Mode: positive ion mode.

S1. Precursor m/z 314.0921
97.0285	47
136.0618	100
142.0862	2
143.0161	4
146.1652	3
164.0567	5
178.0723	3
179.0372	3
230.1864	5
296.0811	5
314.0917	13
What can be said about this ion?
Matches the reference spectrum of 5'-Deoxy-5'-(methylsulfinyl)adenosine. Formula C11H15N5O4S, ion [M+H]+, structure CS(=O)CC1OC(n2cnc3c(N)ncnc32)C(O)C1O. Class: Nucleosides, nucleotides, and analogues / 5'-deoxyribonucleosides. Observed at 0.9 min.
Annotated peaks: 314.0917 C11H16N5O4S+ precursor; 178.0723 C7H8N5O+; 164.0567 C6H6N5O+; 143.0161 C6H7O2S+; 136.0618 C5H6N5+ protonated adenine; 97.0285 C5H5O2+

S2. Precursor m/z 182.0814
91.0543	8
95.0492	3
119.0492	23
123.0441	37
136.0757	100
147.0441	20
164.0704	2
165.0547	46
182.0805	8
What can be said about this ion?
Tyrosine, C9H11NO3, [M+H]+, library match (level 2). SMILES NC(Cc1ccc(O)cc1)C(=O)O. (Carboxylic acids and derivatives). Observed at 0.9 min.
Annotated peaks: 182.0805 C9H12NO3+ precursor; 165.0547 C9H9O3+ (NH3 lost); 147.0441 C9H7O2+ (H2O + NH3 lost); 136.0757 C8H10NO+ (CH2O2 lost); 123.0441 C7H7O2+ (C2H5NO lost); 119.0492 C8H7O+ (CH5NO2 lost); 95.0492 C6H7O+ (C3H5NO2 lost); 91.0543 C7H7+ (C2H5NO3 lost)

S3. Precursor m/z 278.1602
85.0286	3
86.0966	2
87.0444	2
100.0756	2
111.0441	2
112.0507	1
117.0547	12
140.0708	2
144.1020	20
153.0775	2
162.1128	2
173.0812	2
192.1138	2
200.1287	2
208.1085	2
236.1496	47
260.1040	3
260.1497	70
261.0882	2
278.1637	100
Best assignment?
No confident match or formula. Observed at 1.0 min.

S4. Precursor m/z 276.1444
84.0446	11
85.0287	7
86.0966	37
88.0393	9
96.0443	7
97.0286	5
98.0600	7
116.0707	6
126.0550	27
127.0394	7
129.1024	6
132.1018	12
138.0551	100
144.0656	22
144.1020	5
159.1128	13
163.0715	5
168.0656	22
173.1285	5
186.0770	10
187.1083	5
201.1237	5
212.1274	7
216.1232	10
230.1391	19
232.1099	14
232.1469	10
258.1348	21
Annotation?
Composition C12H22NO6+; not identified further. Confidence 1.00. Observed at 1.0 min.
Annotated peaks: 230.1391 C11H20NO4+ (CH2O2 lost); 216.1232 C10H18NO4+ (C2H4O2 lost); 212.1274 C11H18NO3+ (CH2O2 + H2O lost); 186.0770 C8H12NO4+ (C4H10O2 lost); 144.1020 C7H14NO2+; 144.0656 C6H10NO3+; 138.0551 C7H8NO2+; 132.1018 C6H14NO2+; 127.0394 C6H7O3+; 126.0550 C6H8NO2+; 116.0707 C5H10NO2+; 98.0600 C5H8NO+; 97.0286 C5H5O2+; 96.0443 C5H6NO+; 88.0393 C3H6NO2+; 86.0966 C5H12N+; 85.0287 C4H5O2+; 84.0446 C4H6NO+

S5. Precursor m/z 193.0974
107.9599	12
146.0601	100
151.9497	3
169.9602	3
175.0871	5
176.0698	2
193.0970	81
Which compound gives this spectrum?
Composition C10H13N2O2+; not identified further. Confidence 0.99. Observed at 1.0 min.
Annotated peaks: 193.0970 C10H13N2O2+ precursor; 175.0871 C10H11N2O+ (H2O lost); 146.0601 C9H8NO+ (CH5NO lost)

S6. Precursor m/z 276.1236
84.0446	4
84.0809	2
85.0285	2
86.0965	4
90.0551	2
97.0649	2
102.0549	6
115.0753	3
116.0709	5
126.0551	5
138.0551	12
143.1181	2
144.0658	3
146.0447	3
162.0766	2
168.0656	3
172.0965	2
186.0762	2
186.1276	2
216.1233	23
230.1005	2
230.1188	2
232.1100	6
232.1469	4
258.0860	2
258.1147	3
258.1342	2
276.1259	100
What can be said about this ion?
Unknown. Observed at 1.1 min.

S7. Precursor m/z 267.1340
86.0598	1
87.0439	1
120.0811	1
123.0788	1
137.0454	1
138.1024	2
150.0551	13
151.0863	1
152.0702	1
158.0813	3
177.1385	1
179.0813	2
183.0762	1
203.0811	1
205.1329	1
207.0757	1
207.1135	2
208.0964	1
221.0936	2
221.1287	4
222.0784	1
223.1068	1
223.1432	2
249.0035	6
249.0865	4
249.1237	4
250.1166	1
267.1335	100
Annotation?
Composition C13H19N2O4+; not identified further. Confidence 0.94. Observed at 1.1 min.
Annotated peaks: 267.1335 C13H19N2O4+ precursor; 249.1237 C13H17N2O3+ (H2O lost); 223.1432 C12H19N2O2+ (CO2 lost); 223.1068 C11H15N2O3+ (C2H4O lost); 221.1287 C12H17N2O2+ (CH2O2 lost); 208.0964 C11H14NO3+ (C2H5NO lost); 207.1135 C11H15N2O2+ (C2H4O2 lost); 207.0757 C10H11N2O3+ (C3H8O lost); 205.1329 C12H17N2O+ (CH2O3 lost); 203.0811 C11H11N2O2+ (C2H8O2 lost); 183.0762 C8H11N2O3+ (C5H8O lost); 179.0813 C9H11N2O2+ (C4H8O2 lost); 177.1385 C11H17N2+ (C2H2O4 lost); 158.0813 C7H12NO3+; 152.0702 C8H10NO2+; 151.0863 C8H11N2O+; 150.0551 C8H8NO2+; 120.0811 C8H10N+; 87.0439 C4H7O2+; 86.0598 C4H8NO+

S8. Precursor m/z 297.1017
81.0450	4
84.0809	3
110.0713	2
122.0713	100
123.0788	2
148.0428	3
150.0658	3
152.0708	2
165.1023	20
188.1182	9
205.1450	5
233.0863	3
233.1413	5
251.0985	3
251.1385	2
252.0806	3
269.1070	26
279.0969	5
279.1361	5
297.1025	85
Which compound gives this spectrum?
Composition C12H17N4O3S+; not identified further. Likely class: Diazines. Confidence 0.98. Observed at 1.2 min.
Annotated peaks: 297.1025 C12H17N4O3S+ precursor; 269.1070 C11H17N4O2S+ (CO lost); 205.1450 C11H17N4+ (CO3S lost); 188.1182 C11H14N3+; 165.1023 C9H13N2O+; 122.0713 C6H8N3+; 81.0450 C4H5N2+

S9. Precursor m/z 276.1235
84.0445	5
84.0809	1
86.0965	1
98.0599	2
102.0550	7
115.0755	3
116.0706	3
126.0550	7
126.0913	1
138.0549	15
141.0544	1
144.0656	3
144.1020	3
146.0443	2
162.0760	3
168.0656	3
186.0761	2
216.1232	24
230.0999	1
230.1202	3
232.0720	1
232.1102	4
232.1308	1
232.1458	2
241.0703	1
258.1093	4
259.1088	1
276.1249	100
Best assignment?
Unassigned. Observed at 1.2 min.

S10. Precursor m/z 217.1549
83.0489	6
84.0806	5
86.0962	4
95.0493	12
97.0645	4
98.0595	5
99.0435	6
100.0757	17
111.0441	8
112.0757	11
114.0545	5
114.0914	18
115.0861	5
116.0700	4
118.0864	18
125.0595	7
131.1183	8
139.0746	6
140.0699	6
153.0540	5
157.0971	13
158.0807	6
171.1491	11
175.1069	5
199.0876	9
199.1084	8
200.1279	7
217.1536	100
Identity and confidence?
Likely formula C10H20N2O3 ([M+H]+, ion C10H21N2O3+). Confidence 0.95. Observed at 1.2 min.
Annotated peaks: 217.1536 C10H21N2O3+ precursor; 200.1279 C10H18NO3+ (NH3 lost); 175.1069 C7H15N2O3+ (C3H6 lost); 171.1491 C9H19N2O+ (CH2O2 lost); 158.0807 C7H12NO3+ (C3H9N lost); 157.0971 C7H13N2O2+ (C3H8O lost); 140.0699 C7H10NO2+ (C3H11NO lost); 139.0746 C8H11O2+ (C2H10N2O lost); 131.1183 C6H15N2O+ (C4H6O2 lost); 125.0595 C7H9O2+ (C3H12N2O lost); 118.0864 C5H12NO2+ (C5H9NO lost); 116.0700 C5H10NO2+; 115.0861 C5H11N2O+; 114.0914 C6H12NO+; 114.0545 C5H8NO2+; 112.0757 C6H10NO+; 111.0441 C6H7O2+; 100.0757 C5H10NO+; 99.0435 C5H7O2+; 98.0595 C5H8NO+; 97.0645 C6H9O+; 95.0493 C6H7O+; 86.0962 C5H12N+; 84.0806 C5H10N+; 83.0489 C5H7O+

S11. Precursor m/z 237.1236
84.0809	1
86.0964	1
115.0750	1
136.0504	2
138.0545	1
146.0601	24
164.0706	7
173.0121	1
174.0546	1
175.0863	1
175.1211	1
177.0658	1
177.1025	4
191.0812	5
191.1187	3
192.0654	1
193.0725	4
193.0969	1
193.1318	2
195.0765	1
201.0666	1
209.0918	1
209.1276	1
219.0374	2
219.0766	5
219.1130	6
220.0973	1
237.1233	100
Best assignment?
Composition C12H17N2O3+; not identified further. Confidence 0.99. Observed at 1.2 min.
Annotated peaks: 237.1233 C12H17N2O3+ precursor; 220.0973 C12H14NO3+ (NH3 lost); 219.1130 C12H15N2O2+ (H2O lost); 193.0969 C10H13N2O2+ (C2H4O lost); 193.0725 C10H11NO3+•; 192.0654 C10H10NO3+ (C2H7N lost); 191.1187 C11H15N2O+ (CH2O2 lost); 191.0812 C10H11N2O2+ (C2H6O lost); 177.1025 C10H13N2O+ (C2H4O2 lost); 177.0658 C9H9N2O2+ (C3H8O lost); 174.0546 C10H8NO2+ (C2H9NO lost); 164.0706 C9H10NO2+ (C3H7NO lost); 146.0601 C9H8NO+ (C3H9NO2 lost); 138.0545 C7H8NO2+ (C5H9NO lost); 115.0750 C6H11O2+; 86.0964 C5H12N+

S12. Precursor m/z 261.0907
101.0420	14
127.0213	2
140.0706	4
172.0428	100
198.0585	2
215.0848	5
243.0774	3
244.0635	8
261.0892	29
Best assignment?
Likely formula C10H16N2O4S ([M+H]+, ion C10H17N2O4S+). Likely class: Carboxylic acids and derivatives. Confidence 0.93. Observed at 1.3 min.
Annotated peaks: 261.0892 C10H17N2O4S+ precursor; 244.0635 C10H14NO4S+ (NH3 lost); 215.0848 C9H15N2O2S+ (CH2O2 lost); 172.0428 C7H10NO2S+ (C3H7NO2 lost); 101.0420 C5H9S+

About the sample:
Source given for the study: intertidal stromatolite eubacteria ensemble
Acquired on: Q Exactive
Site: S10
Setting: stromatolite barrage pool
Material: pool water (dissolved organic matter)
Method: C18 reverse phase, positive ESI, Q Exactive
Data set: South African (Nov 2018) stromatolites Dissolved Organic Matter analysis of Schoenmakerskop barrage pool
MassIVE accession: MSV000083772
